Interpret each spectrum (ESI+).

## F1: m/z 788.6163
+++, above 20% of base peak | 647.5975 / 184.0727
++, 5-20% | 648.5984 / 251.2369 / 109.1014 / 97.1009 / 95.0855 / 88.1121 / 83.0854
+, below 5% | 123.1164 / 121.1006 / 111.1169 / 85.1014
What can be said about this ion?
The ion is C44H87NO8P+. Class: Glycerophospholipids. Confidence 1.00. Observed at 17.6 min. CE 30.
Peaks:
m/z 647.5975 C42H79O4+
m/z 251.2369 C17H31O+
m/z 184.0727 C5H15NO4P+
m/z 121.1006 C9H13+
m/z 109.1014 C8H13+
m/z 97.1009 C7H13+
m/z 95.0855 C7H11+
m/z 88.1121 C5H14N+
m/z 83.0854 C6H11+

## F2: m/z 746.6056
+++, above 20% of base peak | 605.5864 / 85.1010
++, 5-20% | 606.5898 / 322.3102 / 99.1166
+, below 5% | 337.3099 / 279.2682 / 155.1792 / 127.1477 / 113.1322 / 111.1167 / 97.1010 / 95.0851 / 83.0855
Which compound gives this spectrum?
The ion is C42H85NO7P+. Class: Glycerophospholipids. Confidence 1.00. Observed at 17.6 min. CE 30.
Peaks:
m/z 605.5864 C40H77O3+
m/z 322.3102 C21H40NO+
m/z 99.1166 C7H15+
m/z 85.1010 C6H13+

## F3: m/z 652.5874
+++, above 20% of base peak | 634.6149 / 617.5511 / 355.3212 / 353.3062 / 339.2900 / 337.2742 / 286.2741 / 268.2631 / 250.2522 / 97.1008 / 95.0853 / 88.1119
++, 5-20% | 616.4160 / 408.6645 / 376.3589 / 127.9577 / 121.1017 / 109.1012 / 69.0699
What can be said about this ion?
The ion is C40H78NO5+. Class: Glycerolipids. Confidence 1.00. Observed at 17.7 min. CE 30.
Peaks:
m/z 353.3062 C25H39N+•
m/z 286.2741 C17H36NO2+
m/z 268.2631 C17H34NO+
m/z 250.2522 C17H32N+
m/z 121.1017 C9H13+
m/z 109.1012 C8H13+
m/z 97.1008 C7H13+
m/z 95.0853 C7H11+
m/z 69.0699 C5H9+

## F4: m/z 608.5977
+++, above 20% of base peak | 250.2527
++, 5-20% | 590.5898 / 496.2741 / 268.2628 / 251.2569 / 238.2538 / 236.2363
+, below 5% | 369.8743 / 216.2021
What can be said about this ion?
C39H78NO3+; most likely C39H77NO3 as [M+H]+. No structure assigned. Class: Sphingolipids. Confidence 0.98. Observed at 17.6 min. CE 30.
Peaks:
m/z 268.2628 C17H34NO+
m/z 250.2527 C17H32N+
m/z 236.2363 C16H30N+

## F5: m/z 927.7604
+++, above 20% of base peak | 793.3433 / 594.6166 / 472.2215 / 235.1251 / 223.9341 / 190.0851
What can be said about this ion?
Not annotated. Observed at 17.6 min. CE 30.

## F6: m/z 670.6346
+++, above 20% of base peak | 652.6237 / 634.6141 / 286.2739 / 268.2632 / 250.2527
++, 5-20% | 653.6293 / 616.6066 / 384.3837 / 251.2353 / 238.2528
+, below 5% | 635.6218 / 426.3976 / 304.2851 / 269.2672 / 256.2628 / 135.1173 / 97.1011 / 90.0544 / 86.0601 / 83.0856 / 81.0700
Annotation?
C41H84NO5+; most likely C41H83NO5 as [M+H]+. No structure assigned. Confidence 0.99. Observed at 17.7 min. CE 30.
Peaks:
m/z 652.6237 C41H82NO4+
m/z 384.3837 C24H50NO2+
m/z 286.2739 C17H36NO2+
m/z 268.2632 C17H34NO+
m/z 250.2527 C17H32N+
m/z 238.2528 C16H32N+

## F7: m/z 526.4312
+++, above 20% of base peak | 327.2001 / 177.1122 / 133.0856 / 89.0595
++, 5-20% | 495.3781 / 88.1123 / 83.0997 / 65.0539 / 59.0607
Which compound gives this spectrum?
C27H60NO8+; most likely C27H56O8 as [M+NH4]+. No structure assigned. Confidence 0.96. Observed at 17.6 min. CE 30.
Peaks:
m/z 327.2001 C14H31O8+
Ranked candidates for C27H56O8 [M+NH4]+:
CCCCCCCCCCCCCOCCOCCOCCOCCOCCOCCOCCO: 19%
CCCCCCCCCCCC(C)OCCOCCOCCOCCOCCOCCOCCO (in silico): 10%
other: 71%

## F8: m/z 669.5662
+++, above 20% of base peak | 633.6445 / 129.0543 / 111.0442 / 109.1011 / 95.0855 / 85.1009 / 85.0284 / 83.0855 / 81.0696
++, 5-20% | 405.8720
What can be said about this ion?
C40H77O7+; most likely C40H76O7 as [M+H]+. No structure assigned. Confidence 0.94. Observed at 17.6 min. CE 30.
Peaks:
m/z 129.0543 C6H9O3+
m/z 111.0442 C6H7O2+
m/z 109.1011 C8H13+
m/z 95.0855 C7H11+
m/z 85.1009 C6H13+
m/z 85.0284 C4H5O2+
m/z 83.0855 C6H11+
m/z 81.0696 C6H9+

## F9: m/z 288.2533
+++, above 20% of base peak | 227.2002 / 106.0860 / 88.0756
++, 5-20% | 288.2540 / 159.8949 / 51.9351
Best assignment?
[M+H]+ of C16H33NO3: Lauryl diethanolamide, CCCCCCCCCCCC(=O)N(CCO)CCO, or an isomer much like it. Class: Fatty Acyls. Confidence 0.98. Observed at 17.7 min. CE 30.
Peaks:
m/z 288.2540 precursor
m/z 227.2002 C14H27O2+
m/z 106.0860 C4H12NO2+
m/z 88.0756 C4H10NO+
Ranked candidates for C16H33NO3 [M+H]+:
Lauryl diethanolamide, CCCCCCCCCCCC(=O)N(CCO)CCO: 16%
other: 84%

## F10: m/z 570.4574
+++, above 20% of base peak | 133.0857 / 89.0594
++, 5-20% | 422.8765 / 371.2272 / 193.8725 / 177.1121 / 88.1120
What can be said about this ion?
C29H64NO9+; most likely C29H60O9 as [M+NH4]+. No structure assigned. Class: Organooxygen compounds. Confidence 0.94. Observed at 17.5 min. CE 30.
Peaks:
m/z 371.2272 C16H35O9+
m/z 177.1121 C8H17O4+
m/z 133.0857 C6H13O3+
m/z 89.0594 C4H9O2+
Ranked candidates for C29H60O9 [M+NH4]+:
CCCCCCCCCCCC(C)OCCOCCOCCOCCOCCOCCOCCOCCO: 26%
CCCCCCCCCCCCCOCCOCCOCCOCCOCCOCCOCCOCCO: 14%
CCCCCCCCCCC(CC)OCCOCCOCCOCCOCCOCCOCCOCCO (in silico): 4%
CCCCCCC(CCCCCC)OCCOCCOCCOCCOCCOCCOCCOCCO (in silico): 3%
other: 53%

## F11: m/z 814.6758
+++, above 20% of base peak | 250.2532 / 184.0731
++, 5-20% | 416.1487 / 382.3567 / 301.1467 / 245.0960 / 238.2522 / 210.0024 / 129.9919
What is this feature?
No annotation. Observed at 17.6 min. CE 30.

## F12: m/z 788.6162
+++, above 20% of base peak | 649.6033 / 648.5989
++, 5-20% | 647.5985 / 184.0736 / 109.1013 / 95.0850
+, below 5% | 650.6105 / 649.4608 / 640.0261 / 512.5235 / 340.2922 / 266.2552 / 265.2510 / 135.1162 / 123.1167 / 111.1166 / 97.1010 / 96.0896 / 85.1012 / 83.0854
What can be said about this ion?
The ion is C44H87NO8P+. Confidence 0.91. Observed at 17.7 min. CE 30.
Peaks:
m/z 184.0736 C5H15NO4P+
m/z 109.1013 C8H13+
m/z 97.1010 C7H13+
m/z 95.0850 C7H11+

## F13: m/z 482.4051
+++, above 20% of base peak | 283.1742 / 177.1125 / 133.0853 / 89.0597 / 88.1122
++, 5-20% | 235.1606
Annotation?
The ion is C25H56NO7+. Class: Organooxygen compounds. Confidence 0.98. Observed at 17.6 min. CE 30.
Peaks:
m/z 283.1742 C12H27O7+

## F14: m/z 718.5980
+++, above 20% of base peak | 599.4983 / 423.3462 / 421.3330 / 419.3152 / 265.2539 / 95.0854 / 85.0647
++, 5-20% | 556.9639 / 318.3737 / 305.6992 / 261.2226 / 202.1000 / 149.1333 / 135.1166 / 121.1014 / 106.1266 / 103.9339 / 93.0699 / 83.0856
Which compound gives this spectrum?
Tentative composition C44H80NO6+. Observed at 17.7 min. CE 30.
Peaks:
m/z 423.3462 C26H47O4+
m/z 419.3152 C26H43O4+
m/z 135.1166 C10H15+
m/z 121.1014 C9H13+
m/z 95.0854 C7H11+
m/z 93.0699 C7H9+
m/z 85.0647 C5H9O+
m/z 83.0856 C6H11+

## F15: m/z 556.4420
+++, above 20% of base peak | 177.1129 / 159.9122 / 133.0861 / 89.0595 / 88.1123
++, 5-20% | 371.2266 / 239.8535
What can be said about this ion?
The ion is C28H62NO9+. Class: Organooxygen compounds. Confidence 1.00. Observed at 17.7 min. CE 30.
Peaks:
m/z 371.2266 C16H35O9+
m/z 133.0861 C6H13O3+
m/z 89.0595 C4H9O2+

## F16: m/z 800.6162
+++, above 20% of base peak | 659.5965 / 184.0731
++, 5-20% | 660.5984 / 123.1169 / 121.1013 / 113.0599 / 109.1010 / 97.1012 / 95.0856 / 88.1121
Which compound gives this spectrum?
The ion is C45H87NO8P+. Class: Glycerophospholipids. Confidence 0.98. Observed at 17.6 min. CE 30.
Peaks:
m/z 659.5965 C43H79O4+
m/z 184.0731 C5H15NO4P+
m/z 123.1169 C9H15+
m/z 121.1013 C9H13+
m/z 113.0599 C6H9O2+
m/z 109.1010 C8H13+
m/z 97.1012 C7H13+
m/z 95.0856 C7H11+
m/z 88.1121 C5H14N+

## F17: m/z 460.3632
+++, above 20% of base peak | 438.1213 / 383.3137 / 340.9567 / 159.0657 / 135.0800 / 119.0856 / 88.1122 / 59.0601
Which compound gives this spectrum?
The ion is C25H50NO6+. Confidence 0.96. Observed at 17.7 min. CE 30.
Peaks:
m/z 383.3137 C23H43O4+
m/z 159.0657 C7H11O4+
m/z 135.0800 C9H11O+
m/z 119.0856 C9H11+

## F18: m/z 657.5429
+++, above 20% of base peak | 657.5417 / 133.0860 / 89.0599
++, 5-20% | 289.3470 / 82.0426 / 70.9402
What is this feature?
Tentative composition C40H74NaO5+. Observed at 17.6 min. CE 30.

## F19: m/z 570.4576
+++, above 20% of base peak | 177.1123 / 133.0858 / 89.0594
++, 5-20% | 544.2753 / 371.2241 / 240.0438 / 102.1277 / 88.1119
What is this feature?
C29H64NO9+; most likely C29H60O9 as [M+NH4]+. No structure assigned. Class: Organooxygen compounds. Confidence 0.93. Observed at 17.6 min. CE 30.
Peaks:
m/z 177.1123 C8H17O4+
m/z 133.0858 C6H13O3+
m/z 89.0594 C4H9O2+
Ranked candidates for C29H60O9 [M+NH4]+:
CCCCCCCCCCCC(C)OCCOCCOCCOCCOCCOCCOCCOCCO: 26%
CCCCCCCCCCCCCOCCOCCOCCOCCOCCOCCOCCOCCO: 14%
CCCCCCCCCCC(CC)OCCOCCOCCOCCOCCOCCOCCOCCO (in silico): 4%
CCCCCCC(CCCCCC)OCCOCCOCCOCCOCCOCCOCCOCCO (in silico): 3%
other: 53%

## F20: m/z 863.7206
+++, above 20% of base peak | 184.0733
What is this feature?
The ion is C48H100N2O8P+. Confidence 0.97. Observed at 17.7 min. CE 30.
Peaks:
m/z 184.0733 C5H15NO4P+

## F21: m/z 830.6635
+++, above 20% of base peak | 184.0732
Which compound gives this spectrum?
The ion is C47H93NO8P+. Class: Glycerophospholipids. Confidence 1.00. Observed at 17.6 min. CE 30.
Peaks:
m/z 184.0732 C5H15NO4P+

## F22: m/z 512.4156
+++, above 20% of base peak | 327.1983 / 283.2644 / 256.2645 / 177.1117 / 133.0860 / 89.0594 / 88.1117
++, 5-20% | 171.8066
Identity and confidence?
The ion is C26H58NO8+. Class: Organooxygen compounds. Confidence 0.99. Observed at 17.6 min. CE 30.
Peaks:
m/z 177.1117 C8H17O4+
m/z 133.0860 C6H13O3+
m/z 89.0594 C4H9O2+

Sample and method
Source: Caenorhabditis elegans
Instrument: Thermo Orbitrap ID-X Tribrid
Sample metadata: medium: NGM plates with OP50, 51 mM NaCl; genotype: wild type; time: day 1 adult; material: whole worms (day 1 adults); method: positive mode lipidomics, C18; sample source: C.Elegans tissue
Dataset: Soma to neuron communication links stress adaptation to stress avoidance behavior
